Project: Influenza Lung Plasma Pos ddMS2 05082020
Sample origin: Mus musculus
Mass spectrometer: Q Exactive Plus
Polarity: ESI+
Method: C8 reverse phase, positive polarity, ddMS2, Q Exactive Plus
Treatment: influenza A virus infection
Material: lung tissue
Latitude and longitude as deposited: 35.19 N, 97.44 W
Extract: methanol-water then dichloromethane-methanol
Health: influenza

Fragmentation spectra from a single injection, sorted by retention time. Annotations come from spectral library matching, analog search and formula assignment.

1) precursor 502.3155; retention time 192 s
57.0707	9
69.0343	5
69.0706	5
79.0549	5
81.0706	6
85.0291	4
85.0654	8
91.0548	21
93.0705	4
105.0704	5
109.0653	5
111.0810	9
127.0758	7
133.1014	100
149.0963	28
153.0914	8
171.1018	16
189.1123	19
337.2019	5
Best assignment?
C29H40O6, [M+NH4]+: c1cc(CCC)ccc1C1OC(C(O)CO)C2OC(c3ccc(CCC)cc3)OC(CCC)C2O1 or an isomer (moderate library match). (Benzenoids / Benzene and substituted derivatives).
Peak formulas, by exact mass: 189.1123 C9H17O4+; 171.1018 C9H15O3+; 153.0914 C9H13O2+; 149.0963 C10H13O+; 133.1014 C10H13+; 109.0653 C7H9O+; 105.0704 C8H9+; 91.0548 C7H7+; 85.0654 C5H9O+; 79.0549 C6H7+

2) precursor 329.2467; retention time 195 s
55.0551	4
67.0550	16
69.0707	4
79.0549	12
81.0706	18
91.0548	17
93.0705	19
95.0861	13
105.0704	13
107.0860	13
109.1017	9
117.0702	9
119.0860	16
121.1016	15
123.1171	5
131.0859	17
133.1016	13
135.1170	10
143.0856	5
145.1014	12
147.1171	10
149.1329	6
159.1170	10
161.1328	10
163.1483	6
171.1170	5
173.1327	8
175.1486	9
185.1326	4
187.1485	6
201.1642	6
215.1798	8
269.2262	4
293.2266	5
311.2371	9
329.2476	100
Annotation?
Ion formula C22H33O2+; adduct and structure open. Likely class: Fatty Acyls.
Peak formulas, by exact mass: 329.2476 C22H33O2+ (precursor); 311.2371 C22H31O+ (H2O lost); 293.2266 C22H29+ (2 H2O lost); 215.1798 C16H23+ (C6H10O2 lost); 201.1642 C15H21+ (C7H12O2 lost); 187.1485 C14H19+ (C8H14O2 lost); 185.1326 C14H17+ (C8H16O2 lost); 175.1486 C13H19+ (C9H14O2 lost); 173.1327 C13H17+ (C9H16O2 lost); 171.1170 C13H15+ (C9H18O2 lost); 163.1483 C12H19+ (C10H14O2 lost); 161.1328 C12H17+ (C10H16O2 lost); 159.1170 C12H15+ (C10H18O2 lost); 149.1329 C11H17+ (C11H16O2 lost); 147.1171 C11H15+ (C11H18O2 lost); 145.1014 C11H13+ (C11H20O2 lost); 143.0856 C11H11+ (C11H22O2 lost); 135.1170 C10H15+ (C12H18O2 lost); 133.1016 C10H13+ (C12H20O2 lost); 131.0859 C10H11+ (C12H22O2 lost); 123.1171 C9H15+; 121.1016 C9H13+; 119.0860 C9H11+; 117.0702 C9H9+; 109.1017 C8H13+; 107.0860 C8H11+; 105.0704 C8H9+; 95.0861 C7H11+; 93.0705 C7H9+; 91.0548 C7H7+; 81.0706 C6H9+; 79.0549 C6H7+; 69.0707 C5H9+; 67.0550 C5H7+; 55.0551 C4H7+

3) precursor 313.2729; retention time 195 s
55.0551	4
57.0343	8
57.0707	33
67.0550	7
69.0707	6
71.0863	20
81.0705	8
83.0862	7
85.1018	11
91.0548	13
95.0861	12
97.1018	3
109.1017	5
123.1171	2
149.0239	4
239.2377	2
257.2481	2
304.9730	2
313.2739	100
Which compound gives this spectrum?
Ion formula C19H37O3+; adduct and structure open. Likely class: Glycerolipids.
Peak formulas, by exact mass: 313.2739 C19H37O3+ (precursor); 257.2481 C16H33O2+ (C3H4O lost); 239.2377 C16H31O+ (C3H6O2 lost); 123.1171 C9H15+ (C10H22O3 lost); 109.1017 C8H13+; 97.1018 C7H13+; 95.0861 C7H11+; 91.0548 C7H7+; 85.1018 C6H13+; 83.0862 C6H11+; 81.0705 C6H9+; 71.0863 C5H11+; 69.0707 C5H9+; 67.0550 C5H7+; 57.0707 C4H9+; 57.0343 C3H5O+; 55.0551 C4H7+

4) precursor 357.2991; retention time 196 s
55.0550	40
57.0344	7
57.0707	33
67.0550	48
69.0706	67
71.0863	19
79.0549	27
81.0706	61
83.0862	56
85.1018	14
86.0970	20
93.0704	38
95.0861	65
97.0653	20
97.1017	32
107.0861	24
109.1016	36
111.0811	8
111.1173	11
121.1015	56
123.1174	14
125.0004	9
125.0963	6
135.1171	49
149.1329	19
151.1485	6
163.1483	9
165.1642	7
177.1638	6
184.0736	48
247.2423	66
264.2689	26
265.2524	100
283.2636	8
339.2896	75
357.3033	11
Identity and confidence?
[M+H]+ of MG 18:1, C21H40O4; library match, given at the level the spectrum supports. Double-bond position and branching are not determined. Belongs to monoacylglycerol.
Peak formulas, by exact mass: 357.3033 C21H41O4+ (precursor); 339.2896 C21H39O3+ (H2O lost); 283.2636 C18H35O2+ (C3H6O2 lost); 247.2423 C18H31+ (C3H10O4 lost); 177.1638 C13H21+ (C8H20O4 lost); 165.1642 C12H21+ (C9H20O4 lost); 163.1483 C12H19+ (C9H22O4 lost); 151.1485 C11H19+; 149.1329 C11H17+; 135.1171 C10H15+; 123.1174 C9H15+; 121.1015 C9H13+; 111.1173 C8H15+; 111.0811 C7H11O+; 109.1016 C8H13+; 107.0861 C8H11+; 97.1017 C7H13+; 97.0653 C6H9O+; 95.0861 C7H11+; 93.0704 C7H9+; 85.1018 C6H13+; 83.0862 C6H11+; 81.0706 C6H9+; 79.0549 C6H7+; 71.0863 C5H11+; 69.0706 C5H9+; 67.0550 C5H7+; 57.0707 C4H9+; 57.0344 C3H5O+; 55.0550 C4H7+

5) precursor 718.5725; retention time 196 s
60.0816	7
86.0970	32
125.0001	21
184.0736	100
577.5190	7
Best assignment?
Level 3: PC O-32:1 | C40H80NO7P | [M+H]+.
Peak formulas, by exact mass: 577.5190 C37H69O4+ (C3H12NO3P lost); 184.0736 C5H15NO4P+; 125.0001 C2H6O4P+; 86.0970 C5H12N+; 60.0816 C3H10N+
